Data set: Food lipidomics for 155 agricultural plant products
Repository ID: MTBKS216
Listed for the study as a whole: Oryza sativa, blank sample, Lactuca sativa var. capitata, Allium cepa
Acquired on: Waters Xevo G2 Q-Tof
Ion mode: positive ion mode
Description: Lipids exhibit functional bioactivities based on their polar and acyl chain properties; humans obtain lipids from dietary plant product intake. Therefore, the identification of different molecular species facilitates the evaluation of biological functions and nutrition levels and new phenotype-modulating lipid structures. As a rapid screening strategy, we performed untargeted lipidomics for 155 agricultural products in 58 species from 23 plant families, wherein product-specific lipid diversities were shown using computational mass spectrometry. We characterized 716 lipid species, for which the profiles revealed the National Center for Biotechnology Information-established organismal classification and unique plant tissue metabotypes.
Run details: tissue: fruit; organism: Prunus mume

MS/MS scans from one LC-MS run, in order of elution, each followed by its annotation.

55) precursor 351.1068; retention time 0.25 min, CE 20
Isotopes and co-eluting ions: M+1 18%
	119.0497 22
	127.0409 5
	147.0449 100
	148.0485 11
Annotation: Ion formula C17H19O8+; adduct and structure open.

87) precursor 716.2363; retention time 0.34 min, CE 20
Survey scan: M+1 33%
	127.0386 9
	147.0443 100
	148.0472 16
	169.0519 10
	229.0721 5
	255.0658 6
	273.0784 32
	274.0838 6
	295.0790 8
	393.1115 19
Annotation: Ion formula C31H42NO18+; adduct and structure open. Likely class: Carboxylic acids and derivatives.

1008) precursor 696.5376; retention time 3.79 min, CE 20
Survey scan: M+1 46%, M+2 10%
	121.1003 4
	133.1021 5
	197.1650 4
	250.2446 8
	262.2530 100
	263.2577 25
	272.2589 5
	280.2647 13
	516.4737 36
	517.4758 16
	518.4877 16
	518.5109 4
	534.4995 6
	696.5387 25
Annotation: Ion formula C40H74NO8+; adduct and structure open.

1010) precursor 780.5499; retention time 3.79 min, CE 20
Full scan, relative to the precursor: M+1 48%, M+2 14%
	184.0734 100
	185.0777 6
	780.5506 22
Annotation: C44H79NO8P+; most likely C44H78NO8P as [M+H]+. No structure assigned. Likely class: Glycerophospholipids.

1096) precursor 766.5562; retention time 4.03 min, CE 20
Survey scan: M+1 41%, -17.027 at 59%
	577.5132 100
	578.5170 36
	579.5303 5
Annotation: Ion formula C40H81NO10P+; adduct and structure open.

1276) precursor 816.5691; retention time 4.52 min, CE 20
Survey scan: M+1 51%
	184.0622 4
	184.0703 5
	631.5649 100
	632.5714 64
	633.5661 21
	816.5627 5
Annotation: Main product ions: 633.5661 C37H77O7+, 632.5714 C37H79NO4P+, 631.5649 C41H75O4+. Fragments are those of a phosphatidylserine. Mass fits PS 38:2, C44H82NO10P, as [M+H]+. Only the total of carbons and double bonds is known.

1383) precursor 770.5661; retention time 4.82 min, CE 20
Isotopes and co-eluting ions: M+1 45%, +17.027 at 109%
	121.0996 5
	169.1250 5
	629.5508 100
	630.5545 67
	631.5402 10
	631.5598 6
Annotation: Fragments: 631.5402 C37H76O5P+, 629.5508 C41H73O4+. [M+H]+ of PE 38:3, C43H80NO8P (rule-based lipid annotation).

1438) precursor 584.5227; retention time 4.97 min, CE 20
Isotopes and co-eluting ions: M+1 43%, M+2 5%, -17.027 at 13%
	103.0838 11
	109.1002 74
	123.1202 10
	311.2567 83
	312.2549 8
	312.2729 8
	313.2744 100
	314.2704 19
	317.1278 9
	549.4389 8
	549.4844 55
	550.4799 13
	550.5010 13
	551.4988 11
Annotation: Fragments are those of a diacylglycerol. Mass fits DG 16:0_16:1, C35H66O5, as [M+NH4]+. Double-bond positions are not determined.

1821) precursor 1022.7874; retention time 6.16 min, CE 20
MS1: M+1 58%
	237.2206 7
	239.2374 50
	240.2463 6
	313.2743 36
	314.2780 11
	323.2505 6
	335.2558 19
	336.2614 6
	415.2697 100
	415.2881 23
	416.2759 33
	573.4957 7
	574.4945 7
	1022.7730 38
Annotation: Peaks explained: 415.2697 C22H39O7+, 313.2743 C19H37O3+, 239.2374 C16H31O+. Ion formula C59H108NO12+; adduct and structure open.

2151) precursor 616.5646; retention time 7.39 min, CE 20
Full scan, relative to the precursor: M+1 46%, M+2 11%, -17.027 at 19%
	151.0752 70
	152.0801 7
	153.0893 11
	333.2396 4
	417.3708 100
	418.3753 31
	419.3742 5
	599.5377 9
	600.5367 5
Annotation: C40H74NO3+; most likely C40H70O3 as [M+NH4]+. No structure assigned.
Structure candidates for C40H70O3 [M+NH4]+, most likely first: CCCCCCCCCCCC(=O)Oc1cc2c(c(C)c1C)OC(C)(CCCC(C)CCCC(C)CCCC(C)C)CC2 (in silico): 14%; CCCCCCCCCCCC(=O)Oc1cc(C)c2c(c1C)CCC(C)(CCCC(C)CCCC(C)CCCC(C)C)O2 (in silico): 6%; other: 80%

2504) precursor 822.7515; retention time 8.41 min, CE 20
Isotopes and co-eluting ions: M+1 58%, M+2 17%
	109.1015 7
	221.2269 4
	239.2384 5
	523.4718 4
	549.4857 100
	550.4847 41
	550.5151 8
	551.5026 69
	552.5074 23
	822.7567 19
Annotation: Fragments: 551.5026 C35H67O4+, 550.4847 C34H64NO4+, 549.4857 C35H65O4+. Ion formula C51H100NO6+; adduct and structure open.
